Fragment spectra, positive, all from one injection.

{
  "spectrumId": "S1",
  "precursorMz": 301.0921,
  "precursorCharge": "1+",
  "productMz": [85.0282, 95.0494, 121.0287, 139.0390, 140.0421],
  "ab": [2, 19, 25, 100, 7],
  "assignment": ["", "C6H7O+", "C7H5O2+", "C7H7O3+", ""]
}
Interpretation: C13H17O8+; most likely C13H16O8 as [M+H]+. No structure assigned. Likely class: Organooxygen compounds. Estimated probability 0.98. RT = 0.5 min.
Possible structures for C13H16O8 [M+H]+ (probability): Benzoic acid + 1O, O-Hex, O=C(O)c1ccc(OC2OC(CO)C(O)C(O)C2O)cc1 0.10 | 1-(4-Hydroxybenzoyl)glucose, O=C(OC1OC(CO)C(O)C(O)C1O)c1ccc(O)cc1 0.09 | something else 0.81

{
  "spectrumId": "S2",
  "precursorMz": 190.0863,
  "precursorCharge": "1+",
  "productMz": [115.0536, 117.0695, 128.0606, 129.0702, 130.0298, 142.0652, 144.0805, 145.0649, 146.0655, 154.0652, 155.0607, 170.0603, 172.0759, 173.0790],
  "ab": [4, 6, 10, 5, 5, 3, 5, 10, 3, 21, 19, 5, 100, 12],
  "assignment": ["C9H7+ (loss of C2H5NO2)", "C9H9+ (loss of C2H3NO2)", "", "C10H9+ (loss of CH3NO2)", "", "C10H8N+ (loss of CH4O2)", "C10H10N+ (loss of CH2O2)", "C10H9O+ (loss of CH3NO)", "", "C11H8N+ (loss of 2 H2O)", "", "", "C11H10NO+ (loss of H2O)", ""]
}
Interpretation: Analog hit: Butylidenephthalide | CCCC=C1OC(=O)c2ccccc21 | [M+H]+ | delta +0.9952 | +N -CH. Formula C11H11NO2, [M+H]+. The link is tentative. RT = 0.6 min

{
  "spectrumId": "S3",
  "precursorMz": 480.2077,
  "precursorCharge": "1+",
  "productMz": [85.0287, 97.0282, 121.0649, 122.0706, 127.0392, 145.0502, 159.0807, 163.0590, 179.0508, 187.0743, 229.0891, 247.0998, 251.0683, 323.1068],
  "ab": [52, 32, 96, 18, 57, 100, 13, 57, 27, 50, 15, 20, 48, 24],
  "assignment": ["C4H5O2+", "C5H5O2+", "C8H9O+", "", "C6H7O3+", "C6H9O4+", "C11H11O+", "", "", "C12H11O2+", "C17H11N+•", "C17H13NO+•", "", ""]
}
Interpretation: C20H34NO12+; most likely C20H30O12 as [M+NH4]+. No structure assigned. Estimated probability 0.95. RT = 0.7 min

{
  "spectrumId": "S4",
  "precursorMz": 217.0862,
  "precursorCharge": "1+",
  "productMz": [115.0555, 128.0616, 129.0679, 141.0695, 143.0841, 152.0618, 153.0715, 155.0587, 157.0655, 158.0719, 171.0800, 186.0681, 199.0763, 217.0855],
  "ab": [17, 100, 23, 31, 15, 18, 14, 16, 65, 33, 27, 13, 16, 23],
  "assignment": ["", "C10H8+•", "", "C11H9+ (loss of C2H4O3)", "", "C12H8+•", "", "", "C11H9O+ (loss of C2H4O2)", "C11H10O+•", "C12H11O+ (loss of CH2O2)", "C12H10O2+•", "", "precursor"]
}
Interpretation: Composition C13H13O3+; not identified further. Estimated probability 1.00. RT = 0.9 min

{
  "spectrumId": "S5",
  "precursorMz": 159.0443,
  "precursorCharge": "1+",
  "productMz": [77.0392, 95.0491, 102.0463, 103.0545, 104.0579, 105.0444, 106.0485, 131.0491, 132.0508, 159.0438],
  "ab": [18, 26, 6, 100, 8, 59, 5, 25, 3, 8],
  "assignment": ["C6H5+ (loss of C4H2O2)", "", "", "C8H7+ (loss of C2O2)", "", "", "", "C9H7O+ (loss of CO)", "", "precursor"]
}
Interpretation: Composition C10H7O2+; not identified further. Possibly formed in the source. Estimated probability 0.96. RT = 2.8 min

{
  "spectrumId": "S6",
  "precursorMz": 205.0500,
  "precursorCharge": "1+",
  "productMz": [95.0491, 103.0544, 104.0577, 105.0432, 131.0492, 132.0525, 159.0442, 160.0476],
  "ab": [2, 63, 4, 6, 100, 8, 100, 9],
  "assignment": ["", "C8H7+", "", "", "C9H7O+ (loss of C2H2O3)", "", "C10H7O2+ (loss of CH2O2)", ""]
}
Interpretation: C11H9O4+; most likely C11H8O4 as [M+H]+. No structure assigned. Estimated probability 0.98. RT = 2.8 min.
Possible structures for C11H8O4 [M+H]+ (probability): 2-(2-oxochromen-8-yl)acetic acid, O=C(O)Cc1cccc2ccc(=O)oc12 0.35 | 2-(1-oxoisochromen-3-yl)acetic acid, O=C(O)Cc1cc2ccccc2c(=O)o1 0.04 | Spirodilactone, O=C1CCC2(O1)OC(=O)c1ccccc12 0.03 | something else 0.58

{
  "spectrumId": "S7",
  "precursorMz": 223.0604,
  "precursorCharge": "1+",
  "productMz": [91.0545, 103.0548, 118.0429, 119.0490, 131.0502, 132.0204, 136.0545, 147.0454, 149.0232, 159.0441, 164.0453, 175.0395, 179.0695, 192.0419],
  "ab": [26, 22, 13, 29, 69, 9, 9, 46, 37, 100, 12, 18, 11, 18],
  "assignment": ["C7H7+", "C8H7+", "", "C8H7O+", "", "", "", "", "C8H5O3+ (loss of C3H6O2)", "C10H7O2+ (loss of CH2O2 + H2O)", "", "C10H7O3+ (loss of CH4O2)", "C10H11O3+ (loss of CO2)", "C10H8O4+•"]
}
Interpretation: Composition C11H11O5+; not identified further. Estimated probability 0.99. RT = 2.9 min.
Possible structures for C11H10O5 [M+H]+ (probability): 2-Succinylbenzoate, O=C(O)CCC(=O)c1ccccc1C(=O)O 0.07 | 8-hydroxy-3,4-bis(hydroxymethyl)isochromen-1-one, O=c1oc(CO)c(CO)c2cccc(O)c12 0.04 | something else 0.89

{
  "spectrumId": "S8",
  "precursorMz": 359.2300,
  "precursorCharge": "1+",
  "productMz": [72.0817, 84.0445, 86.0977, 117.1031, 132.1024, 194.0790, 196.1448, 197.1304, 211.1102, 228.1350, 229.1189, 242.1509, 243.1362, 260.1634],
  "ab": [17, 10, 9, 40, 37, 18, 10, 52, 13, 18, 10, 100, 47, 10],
  "assignment": ["C4H10N+", "C4H6NO+", "", "C5H13N2O+", "C6H14NO2+", "C8H10N4O2+•", "C10H18N3O+", "", "C13H13N3+•", "C10H18N3O3+", "C10H17N2O4+", "", "C14H17N3O+•", "C14H20N4O+•"]
}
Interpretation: C16H31N4O5+; most likely C16H30N4O5 as [M+H]+. No structure assigned. Estimated probability 0.96. RT = 3.1 min.
Possible structures for C16H30N4O5 [M+H]+ (probability): Val-Gln-Leu, CC(C)CC(NC(=O)C(CCC(N)=O)NC(=O)C(N)C(C)C)C(=O)O 0.12 | Val-Gln-Ile, CCC(C)C(NC(=O)C(CCC(N)=O)NC(=O)C(N)C(C)C)C(=O)O 0.06 | something else 0.82

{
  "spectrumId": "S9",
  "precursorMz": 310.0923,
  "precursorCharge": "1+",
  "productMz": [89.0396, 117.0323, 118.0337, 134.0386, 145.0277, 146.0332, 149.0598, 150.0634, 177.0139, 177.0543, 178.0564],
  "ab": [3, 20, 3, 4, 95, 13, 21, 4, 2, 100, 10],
  "assignment": ["", "", "", "", "C9H5O2+", "", "C9H9O2+", "", "", "C10H9O3+", ""]
}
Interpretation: Composition C14H16NO7+; not identified further. Estimated probability 0.99. RT = 3.1 min

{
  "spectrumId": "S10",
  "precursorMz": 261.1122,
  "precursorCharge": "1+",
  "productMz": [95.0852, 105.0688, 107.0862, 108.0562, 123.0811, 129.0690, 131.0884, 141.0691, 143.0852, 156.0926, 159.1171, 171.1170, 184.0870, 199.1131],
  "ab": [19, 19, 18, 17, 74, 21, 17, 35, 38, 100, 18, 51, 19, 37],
  "assignment": ["C7H11+", "", "C8H11+", "C7H8O+•", "C8H11O+", "C10H9+", "", "C11H9+", "C11H11+", "C12H12+•", "C12H15+", "C13H15+ (loss of C2H2O4)", "", ""]
}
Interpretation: Composition C15H17O4+; not identified further. Estimated probability 1.00. RT = 3.2 min.
Possible structures for C15H16O4 [M+H]+ (probability): Linderane, CC1=CCCC23OC2C(OC3=O)c2c(C)coc2C1 0.11 | Anhydromarasmone, CC1(C)C=CC(=O)C23C(=O)OC4OCC(=CCC12)C43 0.03 | something else 0.86

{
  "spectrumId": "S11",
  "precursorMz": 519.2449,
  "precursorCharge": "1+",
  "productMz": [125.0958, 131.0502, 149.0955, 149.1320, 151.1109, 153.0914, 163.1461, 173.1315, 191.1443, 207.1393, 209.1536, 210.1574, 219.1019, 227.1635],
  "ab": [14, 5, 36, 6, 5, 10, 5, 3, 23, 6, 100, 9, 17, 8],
  "assignment": ["C8H13O+", "", "C10H13O+", "C11H17+", "C10H15O+", "C9H13O2+", "", "", "", "", "C13H21O2+", "", "C13H15O3+", "C13H23O3+"]
}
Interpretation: Composition C24H39O12+; not identified further. Likely class: Fatty Acyls. Estimated probability 0.94. RT = 3.3 min

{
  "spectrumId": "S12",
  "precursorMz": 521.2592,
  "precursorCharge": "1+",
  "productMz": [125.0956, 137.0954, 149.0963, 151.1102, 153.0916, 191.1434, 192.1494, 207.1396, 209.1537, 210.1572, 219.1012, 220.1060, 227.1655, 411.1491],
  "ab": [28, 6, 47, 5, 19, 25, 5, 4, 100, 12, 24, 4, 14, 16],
  "assignment": ["C8H13O+", "C9H13O+", "C10H13O+", "", "C9H13O2+", "C13H19O+", "", "", "C13H21O2+", "", "C13H15O3+", "", "", "C16H27O12+"]
}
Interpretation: C24H41O12+; most likely C24H40O12 as [M+H]+. No structure assigned. Likely class: Fatty Acyls. Estimated probability 0.96. RT = 3.3 min.
Possible structures for C24H40O12 [M+H]+ (probability): CC1=CC(=O)CC(C)(C)C1(O)CCC(C)OC1OC(COC2OC(CO)C(O)C2O)C(O)C(O)C1O 0.20 | CC(C=CC1(O)C(C)CC(=O)CC1(C)C)OC1OC(COC2OCC(O)C(O)C2O)C(O)C(O)C1O 0.05 | 7,8-Dihydrovomifoliol 9-[apiosyl-(1->6)-glucoside], CC1=CC(=O)CC(C)(C)C1(O)CCC(C)OC1OC(COC2OCC(O)(CO)C2O)C(O)C(O)C1O 0.03 | something else 0.72

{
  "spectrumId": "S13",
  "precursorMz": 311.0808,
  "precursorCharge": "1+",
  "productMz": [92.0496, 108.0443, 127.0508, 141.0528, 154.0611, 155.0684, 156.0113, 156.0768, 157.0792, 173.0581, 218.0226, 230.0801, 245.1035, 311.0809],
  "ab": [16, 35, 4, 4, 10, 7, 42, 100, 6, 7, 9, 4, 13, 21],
  "assignment": ["C6H6N+", "C6H6NO+", "", "", "C6H8N3O2+", "", "C6H6NO2S+", "C6H10N3O2+", "", "", "C6H8N3O4S+ (loss of C6H7N)", "", "C12H13N4O2+ (loss of H2O2S)", "precursor"]
}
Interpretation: Composition C12H15N4O4S+; not identified further. Likely class: Benzene and substituted derivatives. Estimated probability 1.00. RT = 4.4 min

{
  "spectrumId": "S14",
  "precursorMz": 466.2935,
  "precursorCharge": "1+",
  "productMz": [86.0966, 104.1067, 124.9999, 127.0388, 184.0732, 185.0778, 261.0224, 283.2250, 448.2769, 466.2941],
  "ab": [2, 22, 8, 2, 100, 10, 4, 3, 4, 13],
  "assignment": ["", "C5H14NO+", "C2H6O4P+", "", "C5H15NO4P+", "", "", "", "", "precursor"]
}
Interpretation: lysophosphatidylcholine; LPC 14:1; C22H44NO7P; [M+H]+. RT = 6.1 min

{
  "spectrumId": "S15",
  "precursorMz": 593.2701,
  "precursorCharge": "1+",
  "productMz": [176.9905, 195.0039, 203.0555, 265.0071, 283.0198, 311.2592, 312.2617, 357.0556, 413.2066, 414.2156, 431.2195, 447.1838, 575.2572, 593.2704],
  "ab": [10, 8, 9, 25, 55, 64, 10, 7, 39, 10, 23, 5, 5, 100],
  "assignment": ["", "", "C8H11O6+", "C6H11NaO8P+", "C6H13NaO9P+", "C19H35O3+", "", "C9H19NaO11P+", "C19H35NaO6P+", "", "C21H36O7P+", "", "C25H45NaO11P+ (loss of H2O)", "precursor"]
}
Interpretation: C25H47NaO12P+; most likely C25H47O12P as [M+Na]+. No structure assigned. Likely class: Glycerophospholipids. Estimated probability 0.99. RT = 6.4 min

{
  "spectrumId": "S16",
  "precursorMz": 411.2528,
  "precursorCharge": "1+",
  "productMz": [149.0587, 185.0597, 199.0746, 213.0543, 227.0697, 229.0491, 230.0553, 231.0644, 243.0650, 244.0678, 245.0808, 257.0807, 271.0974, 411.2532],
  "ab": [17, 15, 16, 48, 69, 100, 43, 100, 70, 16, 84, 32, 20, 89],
  "assignment": ["C9H9O2+", "C12H9O2+", "C13H11O2+", "C13H9O3+", "C14H11O3+", "C13H9O4+", "", "C13H11O4+", "C14H11O4+", "", "C14H13O4+", "C15H13O4+", "C16H15O4+", "precursor"]
}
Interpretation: C26H35O4+; most likely C26H34O4 as [M+H]+. No structure assigned. Estimated probability 1.00. RT = 6.8 min.
Possible structures for C26H34O4 [M+H]+ (probability): Oc1cc(O)c2c(c1)CCCCCCCCCC=CCCCc1cc(O)c-2c(O)c1 0.20 | Oc1cc(O)c2c(c1)CCCCCC=CCCCCCCCc1cc(O)c-2cc1O 0.12 | something else 0.68

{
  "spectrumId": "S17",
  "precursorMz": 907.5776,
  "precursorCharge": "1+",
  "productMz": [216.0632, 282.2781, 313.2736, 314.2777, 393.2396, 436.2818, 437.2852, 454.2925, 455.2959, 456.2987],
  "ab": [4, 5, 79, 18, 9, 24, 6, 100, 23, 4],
  "assignment": ["C5H15NO6P+", "C18H36NO+", "C19H37O3+", "", "", "C21H43NO6P+", "", "C21H45NO7P+", "", ""]
}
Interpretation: Composition C42H89N2O14P2+; not identified further. Likely class: Glycerophospholipids. Estimated probability 1.00. RT = 7.0 min

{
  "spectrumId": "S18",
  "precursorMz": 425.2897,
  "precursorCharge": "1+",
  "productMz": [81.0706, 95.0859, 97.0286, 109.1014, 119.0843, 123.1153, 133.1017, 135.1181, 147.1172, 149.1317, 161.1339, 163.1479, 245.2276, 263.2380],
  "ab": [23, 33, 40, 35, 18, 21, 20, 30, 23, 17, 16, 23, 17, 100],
  "assignment": ["C6H9+", "C7H11+", "C5H5O2+", "C8H13+", "", "", "C10H13+", "", "C11H15+", "C11H17+", "", "C12H19+", "", "C18H31O+"]
}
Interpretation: Composition C24H41O6+; not identified further. Estimated probability 0.99. RT = 7.0 min

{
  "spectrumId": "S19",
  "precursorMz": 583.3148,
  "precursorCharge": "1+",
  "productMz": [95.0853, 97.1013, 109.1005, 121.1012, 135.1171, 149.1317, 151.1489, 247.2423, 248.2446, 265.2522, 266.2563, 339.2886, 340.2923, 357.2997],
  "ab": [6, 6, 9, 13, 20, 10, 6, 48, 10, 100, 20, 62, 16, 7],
  "assignment": ["C7H11+", "C7H13+", "C8H13+", "C9H13+", "C10H15+", "C11H17+", "C11H19+", "C18H31+", "", "C18H33O+", "", "C21H39O3+", "", "C21H41O4+"]
}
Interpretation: C27H51O11S+; most likely C27H50O11S as [M+H]+. No structure assigned. Likely class: Glycerolipids. Estimated probability 0.92. RT = 7.1 min

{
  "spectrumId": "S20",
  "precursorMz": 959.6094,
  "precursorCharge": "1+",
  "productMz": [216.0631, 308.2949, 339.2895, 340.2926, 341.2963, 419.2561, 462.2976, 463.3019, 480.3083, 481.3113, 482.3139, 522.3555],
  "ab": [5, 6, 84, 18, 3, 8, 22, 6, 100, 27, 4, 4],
  "assignment": ["C5H15NO6P+", "C20H38NO+", "C21H39O3+", "", "", "", "C23H45NO6P+", "", "C23H47NO7P+", "", "", ""]
}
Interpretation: Composition C46H93N2O14P2+; not identified further. Likely class: Glycerophospholipids. Estimated probability 0.97. RT = 7.2 min

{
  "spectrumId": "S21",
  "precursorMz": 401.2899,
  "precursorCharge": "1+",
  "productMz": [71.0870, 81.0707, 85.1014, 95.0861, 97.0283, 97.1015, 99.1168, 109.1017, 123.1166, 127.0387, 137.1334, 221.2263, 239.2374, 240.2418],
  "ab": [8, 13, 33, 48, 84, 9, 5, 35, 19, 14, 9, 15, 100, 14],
  "assignment": ["", "C6H9+", "C6H13+", "C7H11+", "C5H5O2+", "C7H13+", "C7H15+", "C8H13+", "C9H15+", "C6H7O3+", "C10H17+", "C16H29+", "C16H31O+", ""]
}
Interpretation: Composition C22H41O6+; not identified further. Estimated probability 0.94. RT = 7.2 min

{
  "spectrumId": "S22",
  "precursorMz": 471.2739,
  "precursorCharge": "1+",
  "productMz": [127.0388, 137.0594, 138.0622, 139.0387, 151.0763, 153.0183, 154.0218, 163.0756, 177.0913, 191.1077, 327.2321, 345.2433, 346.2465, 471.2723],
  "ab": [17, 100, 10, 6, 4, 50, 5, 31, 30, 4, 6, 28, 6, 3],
  "assignment": ["C6H7O3+", "C8H9O2+", "", "C7H7O3+", "", "C7H5O4+", "", "C10H11O2+", "C11H13O2+", "", "C22H31O2+", "C22H33O3+", "", "precursor"]
}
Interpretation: C28H39O6+; most likely C28H38O6 as [M+H]+. No structure assigned. Likely class: Organooxygen compounds. Estimated probability 0.90. RT = 7.3 min

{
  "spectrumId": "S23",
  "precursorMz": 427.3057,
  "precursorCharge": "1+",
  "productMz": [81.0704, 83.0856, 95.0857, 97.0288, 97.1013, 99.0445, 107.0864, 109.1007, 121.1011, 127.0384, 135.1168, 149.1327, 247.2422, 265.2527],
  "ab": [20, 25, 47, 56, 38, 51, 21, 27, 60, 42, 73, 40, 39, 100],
  "assignment": ["C6H9+", "C6H11+", "C7H11+", "C5H5O2+", "C7H13+", "C5H7O2+", "C8H11+", "C8H13+", "C9H13+", "C6H7O3+", "C10H15+", "C11H17+", "C18H31+", "C18H33O+"]
}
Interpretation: Tentative composition C24H43O6+. Estimated probability 0.89. RT = 7.3 min

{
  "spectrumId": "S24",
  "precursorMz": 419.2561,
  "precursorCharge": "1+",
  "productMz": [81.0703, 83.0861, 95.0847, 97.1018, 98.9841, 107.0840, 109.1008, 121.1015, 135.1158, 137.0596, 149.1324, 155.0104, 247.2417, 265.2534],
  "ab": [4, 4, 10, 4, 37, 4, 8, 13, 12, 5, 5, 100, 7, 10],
  "assignment": ["C6H9+", "C6H11+", "C7H11+", "C7H13+", "H4O4P+", "", "C8H13+", "C9H13+", "C10H15+", "", "C11H17+", "C3H8O5P+", "C18H31+", "C18H33O+"]
}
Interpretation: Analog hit: LPA 18:1 | [M+H]+ | delta -18.0106 | -H2O. Ion formula C21H40O6P+. The formula is firmer than the structure. RT = 7.6 min

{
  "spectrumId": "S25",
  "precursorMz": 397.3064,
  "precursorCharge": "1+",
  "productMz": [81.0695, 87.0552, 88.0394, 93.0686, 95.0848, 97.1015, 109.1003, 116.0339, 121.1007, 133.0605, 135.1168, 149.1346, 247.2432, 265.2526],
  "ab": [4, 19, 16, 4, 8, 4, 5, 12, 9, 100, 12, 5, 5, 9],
  "assignment": ["C6H9+", "C3H7N2O+", "C3H6NO2+", "", "C7H11+", "C7H13+", "C8H13+", "C4H6NO3+", "C9H13+", "C4H9N2O3+", "C10H15+", "", "", "C18H33O+"]
}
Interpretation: [M+H]+ of FA 18:1 amide of asparagine, C22H40N2O4; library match, given at the level the spectrum supports. Belongs to N-acyl amide. RT = 7.6 min

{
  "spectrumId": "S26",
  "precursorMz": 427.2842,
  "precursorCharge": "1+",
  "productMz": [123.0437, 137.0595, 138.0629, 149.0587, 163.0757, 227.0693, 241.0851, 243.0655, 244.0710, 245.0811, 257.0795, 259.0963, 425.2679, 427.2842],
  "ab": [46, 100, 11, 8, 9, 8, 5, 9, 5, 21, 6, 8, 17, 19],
  "assignment": ["C7H7O2+", "C8H9O2+", "", "C9H9O2+", "C10H11O2+", "C14H11O3+", "C15H13O3+", "C14H11O4+", "", "C14H13O4+", "C15H13O4+", "C15H15O4+", "", "precursor"]
}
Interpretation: C27H39O4+; most likely C27H38O4 as [M+H]+. No structure assigned. Estimated probability 0.93. RT = 7.7 min.
Possible structures for C27H38O4 [M+H]+ (probability): Cc1c(O)cc(CCCCCCCC=CCCCCCc2cc(O)cc(O)c2)cc1O 0.11 | COc1cc(O)cc(CCCCCCCCCC=CCCCc2cc(O)cc(O)c2)c1 (in silico) 0.03 | something else 0.86

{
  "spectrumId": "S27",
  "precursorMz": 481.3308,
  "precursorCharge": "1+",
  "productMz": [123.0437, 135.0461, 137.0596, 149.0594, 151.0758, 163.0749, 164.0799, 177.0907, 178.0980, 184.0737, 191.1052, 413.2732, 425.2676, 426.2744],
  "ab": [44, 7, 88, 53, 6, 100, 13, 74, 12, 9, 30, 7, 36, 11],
  "assignment": ["C7H7O2+", "", "C8H9O2+", "C9H9O2+", "C9H11O2+", "C10H11O2+", "", "C11H13O2+", "C11H14O2+•", "", "", "", "C27H37O4+ (loss of C4H8)", "C27H38O4+•"]
}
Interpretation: Composition C31H45O4+; not identified further. Likely class: Phenols. Estimated probability 0.99. RT = 7.7 min

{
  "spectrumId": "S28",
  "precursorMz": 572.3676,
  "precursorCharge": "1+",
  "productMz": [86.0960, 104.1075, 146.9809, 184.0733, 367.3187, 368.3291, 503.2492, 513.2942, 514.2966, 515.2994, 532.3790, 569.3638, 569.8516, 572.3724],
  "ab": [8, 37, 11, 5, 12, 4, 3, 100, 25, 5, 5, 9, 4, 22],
  "assignment": ["C5H12N+", "C5H14NO+", "C2H5NaO4P+", "", "C21H44NaO3+", "", "", "C25H47NaO7P+ (loss of C3H9N)", "", "", "", "", "", "precursor"]
}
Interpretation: C28H56NNaO7P+; most likely C28H56NO7P as [M+Na]+. No structure assigned. Estimated probability 0.98. RT = 7.8 min

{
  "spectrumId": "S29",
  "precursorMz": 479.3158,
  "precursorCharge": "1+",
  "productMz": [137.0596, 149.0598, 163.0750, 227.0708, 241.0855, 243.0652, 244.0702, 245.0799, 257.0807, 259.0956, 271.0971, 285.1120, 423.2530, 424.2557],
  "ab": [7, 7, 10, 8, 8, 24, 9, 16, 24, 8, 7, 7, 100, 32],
  "assignment": ["C8H9O2+", "C9H9O2+", "C10H11O2+", "C14H11O3+", "C15H13O3+", "C14H11O4+", "", "C14H13O4+", "C15H13O4+", "C15H15O4+", "C16H15O4+", "C17H17O4+", "C27H35O4+ (loss of C4H8)", ""]
}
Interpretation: Composition C31H43O4+; not identified further. Estimated probability 0.99. RT = 7.9 min

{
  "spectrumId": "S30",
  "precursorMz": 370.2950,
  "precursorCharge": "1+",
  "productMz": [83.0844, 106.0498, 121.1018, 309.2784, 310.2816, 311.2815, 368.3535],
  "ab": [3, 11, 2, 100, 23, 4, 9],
  "assignment": ["", "C3H8NO3+", "", "C20H37O2+ (loss of CH3NO2)", "", "", ""]
}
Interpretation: Composition C21H40NO4+; not identified further. Estimated probability 0.95. RT = 7.9 min

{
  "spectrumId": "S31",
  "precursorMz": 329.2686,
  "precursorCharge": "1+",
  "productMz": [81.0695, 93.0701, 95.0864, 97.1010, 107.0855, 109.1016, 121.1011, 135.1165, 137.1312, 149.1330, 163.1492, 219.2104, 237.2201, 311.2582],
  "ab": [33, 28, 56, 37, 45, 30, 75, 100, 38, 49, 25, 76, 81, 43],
  "assignment": ["C6H9+", "C7H9+", "C7H11+", "C7H13+", "C8H11+", "C8H13+", "C9H13+", "C10H15+", "", "C11H17+", "", "C16H27+", "C16H29O+ (loss of C3H8O3)", "C19H35O3+ (loss of H2O)"]
}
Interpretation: C19H37O4+; most likely C19H36O4 as [M+H]+. No structure assigned. Likely class: Glycerolipids. Estimated probability 0.99. RT = 7.9 min

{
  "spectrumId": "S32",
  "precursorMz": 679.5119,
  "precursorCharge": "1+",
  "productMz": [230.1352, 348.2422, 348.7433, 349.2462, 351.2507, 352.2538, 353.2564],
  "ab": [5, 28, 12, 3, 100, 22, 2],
  "assignment": ["", "", "", "", "C19H36NaO4+", "", ""]
}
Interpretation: [2M+Na]+ of MG 16:1, C19H36O4. This ion alone may not settle the call. Estimated probability 0.91. RT = 7.9 min

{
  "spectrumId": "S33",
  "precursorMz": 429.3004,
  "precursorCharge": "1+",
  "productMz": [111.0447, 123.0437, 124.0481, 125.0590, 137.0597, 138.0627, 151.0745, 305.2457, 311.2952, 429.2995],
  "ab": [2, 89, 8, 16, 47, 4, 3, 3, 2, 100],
  "assignment": ["", "C7H7O2+", "", "C7H9O2+", "C8H9O2+", "", "", "", "", "precursor"]
}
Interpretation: C27H41O4+; most likely C27H40O4 as [M+H]+. No structure assigned. Likely class: Phenols. Estimated probability 0.99. RT = 8.0 min.
Possible structures for C27H40O4 [M+H]+ (probability): bisgravillol, COc1cc(O)cc(CCCCCCCCCCCCCCc2cc(O)cc(O)c2)c1 0.19 | Cc1c(O)cc(CCCCCCCCCCCCCCc2cc(O)cc(O)c2)cc1O 0.05 | Oc1cc(O)cc(CCCCCCCCCCCCCCCc2cc(O)cc(O)c2)c1 (in silico) 0.04 | something else 0.72

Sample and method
Source given for the study: food metagenome
MS platform: maXis
Preparation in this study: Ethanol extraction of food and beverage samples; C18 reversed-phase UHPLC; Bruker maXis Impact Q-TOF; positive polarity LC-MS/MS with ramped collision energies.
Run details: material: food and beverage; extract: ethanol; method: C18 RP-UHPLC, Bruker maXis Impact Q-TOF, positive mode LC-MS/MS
Study: Global Foodomics dataset 3500
Repository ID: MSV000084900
